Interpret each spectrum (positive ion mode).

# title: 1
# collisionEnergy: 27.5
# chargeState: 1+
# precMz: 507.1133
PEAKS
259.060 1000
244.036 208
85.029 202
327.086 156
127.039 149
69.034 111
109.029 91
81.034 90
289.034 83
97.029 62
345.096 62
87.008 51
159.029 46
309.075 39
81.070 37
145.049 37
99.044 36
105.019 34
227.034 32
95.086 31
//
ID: Likely formula C23H22O13 ([M+H]+, ion C23H23O13+). (p = 0.99).
Fragment ions: 69.034: C4H5O+; 81.034: C5H5O+; 85.029: C4H5O2+; 87.008: C3H3O3+; 97.029: C5H5O2+; 109.029: C6H5O2+; 127.039: C6H7O3+; 159.029: C6H7O5+; 244.036: C13H8O5+•; 259.060: C14H11O5+; 289.034: C14H9O7+; 327.086: C18H15O6+ (C5H8O7 lost); 345.096: C18H17O7+ (C5H6O6 lost)

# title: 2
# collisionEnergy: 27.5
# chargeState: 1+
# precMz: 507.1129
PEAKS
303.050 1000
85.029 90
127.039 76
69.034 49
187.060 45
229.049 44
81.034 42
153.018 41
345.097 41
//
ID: Quercetin-3-O-glucosyl-6''-acetate, C23H22O13, [M+H]+, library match (level 2). SMILES CC(=O)OCC1OC(Oc2c(-c3ccc(O)c(O)c3)oc3cc(O)cc(O)c3c2=O)C(O)C(O)C1O A positional isomer or stereoisomer could give the same spectrum.
Fragment ions: 81.034: C5H5O+; 85.029: C4H5O2+; 127.039: C6H7O3+; 153.018: C7H5O4+; 187.060: C8H11O5+; 229.049: C13H9O4+; 303.050: C15H11O7+

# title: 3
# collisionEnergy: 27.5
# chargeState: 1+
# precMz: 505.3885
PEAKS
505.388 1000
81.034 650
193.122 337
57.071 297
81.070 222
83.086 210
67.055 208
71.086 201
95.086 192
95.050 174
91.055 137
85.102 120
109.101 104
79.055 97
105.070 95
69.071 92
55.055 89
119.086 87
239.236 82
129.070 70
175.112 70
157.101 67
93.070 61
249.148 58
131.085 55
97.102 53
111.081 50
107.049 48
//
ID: Ion formula C31H53O5+; adduct and structure open. (p = 0.97).
Fragment ions: 55.055: C4H7+; 57.071: C4H9+; 67.055: C5H7+; 69.071: C5H9+; 71.086: C5H11+; 79.055: C6H7+; 81.034: C5H5O+; 81.070: C6H9+; 83.086: C6H11+; 85.102: C6H13+; 91.055: C7H7+; 93.070: C7H9+; 95.050: C6H7O+; 95.086: C7H11+; 97.102: C7H13+; 105.070: C8H9+; 107.049: C7H7O+; 109.101: C8H13+; 111.081: C7H11O+; 119.086: C9H11+; 129.070: C10H9+; 131.085: C10H11+; 157.101: C12H13+; 175.112: C12H15O+; 193.122: C12H17O2+; 239.236: C16H31O+; 249.148: C15H21O3+; 505.388: C31H53O5+ precursor

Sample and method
Species named by the depositors: Hypericum longistylum
Acquired on: Q Exactive
Study: Reference metabolome of Hypericum longistylum, several tissues, redundant spectra removed
